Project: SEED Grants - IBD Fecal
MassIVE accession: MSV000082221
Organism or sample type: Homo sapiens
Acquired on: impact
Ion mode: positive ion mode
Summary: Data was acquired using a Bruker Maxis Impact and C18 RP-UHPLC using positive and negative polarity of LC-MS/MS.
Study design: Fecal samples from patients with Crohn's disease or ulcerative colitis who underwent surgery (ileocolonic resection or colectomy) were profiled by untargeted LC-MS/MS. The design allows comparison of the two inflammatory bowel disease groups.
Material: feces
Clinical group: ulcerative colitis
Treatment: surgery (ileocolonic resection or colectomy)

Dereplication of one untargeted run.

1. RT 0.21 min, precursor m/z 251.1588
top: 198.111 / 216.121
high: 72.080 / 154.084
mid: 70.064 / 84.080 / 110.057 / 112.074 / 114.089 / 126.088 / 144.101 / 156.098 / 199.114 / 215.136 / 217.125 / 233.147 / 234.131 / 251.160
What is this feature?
Ion C10H23N2O5+, likely [M+H]+ of C10H22N2O5; structure open. Class: Organooxygen compounds. Estimated probability 0.99.
Chance of each structure for C10H22N2O5 [M+H]+: 10% NCCCCNCC(=O)C(O)C(O)C(O)CO (in silico) | 6% NCCCCNCC1(O)OCC(O)C(O)C1O (in silico) | 4% NCCCCNC(C=O)C(O)C(O)C(O)CO (in silico) | 80% none of these
Fragment ions: 251.160: C10H23N2O5+ precursor | 234.131: C10H20NO5+ (loss of NH3) | 233.147: C10H21N2O4+ (loss of H2O) | 216.121: C10H18NO4+ (loss of H2O + NH3) | 215.136: C10H19N2O3+ (loss of 2 H2O) | 198.111: C10H16NO3+ (loss of 2 H2O + NH3) | 154.084: C8H12NO2+ (loss of C2H11NO3) | 144.101: C7H14NO2+ | 114.089: C6H12NO+ | 112.074: C6H10NO+ | 84.080: C5H10N+ | 72.080: C4H10N+ | 70.064: C4H8N+

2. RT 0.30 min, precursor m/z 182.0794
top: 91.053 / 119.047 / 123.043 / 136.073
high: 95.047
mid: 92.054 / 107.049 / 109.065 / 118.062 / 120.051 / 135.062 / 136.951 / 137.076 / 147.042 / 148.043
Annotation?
Neutral formula C9H11NO3 ([M+H]+); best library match Tyrosine, SMILES NC(Cc1ccc(O)cc1)C(=O)O. Compound class: Organic acids and derivatives / Carboxylic acids and derivatives.
Fragment ions: 147.042: C9H7O2+ (loss of H2O + NH3) | 136.073: C8H10NO+ tyrosine immonium | 123.043: C7H7O2+ (loss of C2H5NO) | 119.047: C8H7O+ (loss of CH5NO2) | 91.053: C7H7+ benzyl/tropylium

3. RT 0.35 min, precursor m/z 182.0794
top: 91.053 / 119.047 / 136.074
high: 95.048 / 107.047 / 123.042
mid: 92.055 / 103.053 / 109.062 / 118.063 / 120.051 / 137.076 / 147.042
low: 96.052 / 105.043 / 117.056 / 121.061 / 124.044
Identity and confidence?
[M+H]+ of Tyrosine (C9H11NO3); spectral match. NC(Cc1ccc(O)cc1)C(=O)O. (Carboxylic acids and derivatives).
Fragment ions: 147.042: C9H7O2+ (loss of H2O + NH3) | 136.074: C8H10NO+ tyrosine immonium | 123.042: C7H7O2+ (loss of C2H5NO) | 107.047: C7H7O+ hydroxybenzyl | 103.053: C8H7+ (loss of CH5NO3) | 95.048: C6H7O+ (loss of C3H5NO2) | 91.053: C7H7+ benzyl/tropylium

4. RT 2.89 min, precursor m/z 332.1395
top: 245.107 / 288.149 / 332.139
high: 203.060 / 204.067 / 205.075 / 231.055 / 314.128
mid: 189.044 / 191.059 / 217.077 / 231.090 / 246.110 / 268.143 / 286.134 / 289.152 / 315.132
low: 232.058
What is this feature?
Ion C17H19FN3O3+, likely [M+H]+ of C17H18FN3O3; structure open. Class: Quinolines and derivatives. Estimated probability 1.00.
Fragment ions: 332.139: C17H19FN3O3+ precursor | 314.128: C17H17FN3O2+ (loss of H2O) | 288.149: C16H19FN3O+ (loss of CO2) | 286.134: C16H17FN3O+ (loss of CH2O2) | 245.107: C14H14FN2O+ (loss of C3H5NO2) | 231.055: C12H8FN2O2+ | 203.060: C11H8FN2O+ | 191.059: C10H8FN2O+ | 189.044: C10H6FN2O+

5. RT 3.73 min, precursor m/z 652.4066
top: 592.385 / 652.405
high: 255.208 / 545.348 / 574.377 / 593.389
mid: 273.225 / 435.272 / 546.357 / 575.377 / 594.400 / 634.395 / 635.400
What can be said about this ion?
Formula C42H51F2N3O ([M+H]+), rings plus double bonds: 18. No structure assigned.
Fragment ions: 652.405: C42H52F2N3O+ precursor | 634.395: C42H50F2N3+ (loss of H2O) | 592.385: C41H51FNO+ (loss of CHFN2) | 546.357: C35H46F2N3+ | 435.272: C31H35N2+

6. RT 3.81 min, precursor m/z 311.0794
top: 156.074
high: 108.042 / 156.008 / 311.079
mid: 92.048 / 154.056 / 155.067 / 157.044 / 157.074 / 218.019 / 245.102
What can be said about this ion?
Putatively Sulfadimethoxine (C12H14N4O4S, [M+H]+): COc1cc(NS(=O)(=O)c2ccc(N)cc2)nc(OC)n1 Could also be Sulfadoxine (COc1ncnc(NS(=O)(=O)c2ccc(N)cc2)c1OC). Compound class: Benzenoids / Benzene and substituted derivatives.
Fragment ions: 311.079: C12H15N4O4S+ precursor | 245.102: C12H13N4O2+ (loss of H2O2S) | 156.008: C4H4N4OS+• | 92.048: C6H6N+

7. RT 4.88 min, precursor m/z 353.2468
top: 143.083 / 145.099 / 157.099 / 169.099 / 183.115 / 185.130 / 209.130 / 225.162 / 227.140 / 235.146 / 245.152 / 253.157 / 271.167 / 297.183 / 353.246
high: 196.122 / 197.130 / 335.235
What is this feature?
The ion is C24H33O2+. Class: Steroids and steroid derivatives. Possibly formed in the source. Estimated probability 1.00.
Fragment ions: 353.246: C24H33O2+ precursor | 335.235: C24H31O+ (loss of H2O) | 297.183: C20H25O2+ (loss of C4H8) | 271.167: C18H23O2+ (loss of C6H10) | 253.157: C18H21O+ | 245.152: C16H21O2+ | 235.146: C18H19+ | 227.140: C16H19O+ | 225.162: C17H21+ | 209.130: C16H17+ | 197.130: C15H17+ | 196.122: C15H16+• | 185.130: C14H17+ | 183.115: C14H15+ | 169.099: C13H13+ | 157.099: C12H13+ | 145.099: C11H13+ | 143.083: C11H11+

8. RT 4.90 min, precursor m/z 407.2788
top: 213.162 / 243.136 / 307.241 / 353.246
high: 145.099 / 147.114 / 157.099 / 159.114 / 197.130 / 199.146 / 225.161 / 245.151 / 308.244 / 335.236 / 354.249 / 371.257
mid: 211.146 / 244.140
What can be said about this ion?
[M+H]+, C24H38O5, CC(CCC(=O)O)C1CCC2C3C(O)CC4CC(O)CCC4(C)C3CC(=O)C12C, 3-alpha-7-beta-12-keto [level 2]. Belongs to Lipids and lipid-like molecules > Steroids and steroid derivatives.
Fragment ions: 353.246: C24H33O2+ (loss of 3 H2O) | 307.241: C23H31+ | 245.151: C16H21O2+ | 213.162: C16H21+ | 211.146: C16H19+ | 199.146: C15H19+ | 197.130: C15H17+ | 159.114: C12H15+ | 157.099: C12H13+ | 147.114: C11H15+ | 145.099: C11H13+

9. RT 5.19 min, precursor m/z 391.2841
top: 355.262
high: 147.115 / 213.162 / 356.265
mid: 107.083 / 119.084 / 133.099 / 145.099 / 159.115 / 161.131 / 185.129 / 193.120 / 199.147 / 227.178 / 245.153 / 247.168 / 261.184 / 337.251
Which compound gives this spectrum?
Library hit: cholic acid; C24H40O5; [M+H-H2O]+; CC(CCC(=O)O)C1CCC2C3C(O)CC4CC(O)CCC4(C)C3CC(O)C12C. The spectrum does not separate it from Cygnocholic acid (CC(CCC(=O)O)C1CC(O)C2C3C(O)CC4CC(O)CCC4(C)C3CCC12C). Compound class: Lipids and lipid-like molecules > Steroids and steroid derivatives.
Fragment ions: 355.262: C24H35O2+ (loss of 2 H2O) | 337.251: C24H33O+ (loss of 3 H2O) | 261.184: C17H25O2+ | 247.168: C16H23O2+ | 245.153: C16H21O2+ | 227.178: C17H23+ | 213.162: C16H21+ | 199.147: C15H19+ | 193.120: C12H17O2+ | 185.129: C14H17+ | 161.131: C12H17+ | 159.115: C12H15+ | 147.115: C11H15+ | 145.099: C11H13+ | 133.099: C10H13+ | 119.084: C9H11+ | 107.083: C8H11+

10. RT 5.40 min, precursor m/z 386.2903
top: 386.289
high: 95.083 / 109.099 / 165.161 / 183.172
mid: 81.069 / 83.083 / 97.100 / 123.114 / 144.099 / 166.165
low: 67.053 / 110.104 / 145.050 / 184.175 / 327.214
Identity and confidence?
The ion is C21H40NO5+. Estimated probability 1.00.
Fragment ions: 386.289: C21H40NO5+ precursor | 327.214: C18H31O5+ (loss of C3H9N) | 183.172: C12H23O+ | 165.161: C12H21+ | 109.099: C8H13+ | 97.100: C7H13+ | 81.069: C6H9+ | 67.053: C5H7+

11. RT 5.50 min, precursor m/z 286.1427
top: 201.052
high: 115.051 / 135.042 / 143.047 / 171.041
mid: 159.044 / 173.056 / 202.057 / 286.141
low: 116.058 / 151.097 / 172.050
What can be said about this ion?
[M+H]+, C17H19NO3, C1CCCN(C(=O)C=CC=Cc2ccc3c(c2)OCO3)C1, Piperine [level 2]. Compound class: Alkaloids and derivatives.
Fragment ions: 286.141: C17H20NO3+ precursor | 201.052: C12H9O3+ (loss of C5H11N) | 171.041: C11H7O2+ | 143.047: C10H7O+ | 135.042: C8H7O2+

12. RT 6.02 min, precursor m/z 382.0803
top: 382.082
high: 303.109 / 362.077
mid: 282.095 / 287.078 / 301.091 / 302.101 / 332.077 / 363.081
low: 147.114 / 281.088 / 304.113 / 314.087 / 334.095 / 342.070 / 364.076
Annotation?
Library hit: celecoxib; C17H14F3N3O2S; [M+H]+; Cc1ccc(-c2cc(C(F)(F)F)nn2-c2ccc(S(N)(=O)=O)cc2)cc1. Compound class: Organoheterocyclic compounds > Azoles.
Fragment ions: 382.082: C17H15F3N3O2S+ precursor | 303.109: C17H14F3N2+ (loss of HNO2S) | 302.101: C17H13F3N2+• | 301.091: C17H12F3N2+ (loss of H3NO2S)

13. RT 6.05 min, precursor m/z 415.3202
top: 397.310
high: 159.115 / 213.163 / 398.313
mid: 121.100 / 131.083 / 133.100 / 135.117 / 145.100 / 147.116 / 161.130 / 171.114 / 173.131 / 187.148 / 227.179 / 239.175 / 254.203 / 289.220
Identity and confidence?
Level 2: trihydroxycholestanoic acid | C27H46O5 | [M+H-2H2O]+ | CC(CCCC(C)C1CCC2C3C(O)CC4CC(O)CCC4(C)C3CC(O)C12C)C(=O)O. Belongs to Lipids and lipid-like molecules > Steroids and steroid derivatives.
Fragment ions: 239.175: C18H23+ | 213.163: C16H21+ | 173.131: C13H17+ | 171.114: C13H15+ | 161.130: C12H17+ | 159.115: C12H15+ | 147.116: C11H15+ | 145.100: C11H13+ | 133.100: C10H13+ | 131.083: C10H11+ | 121.100: C9H13+
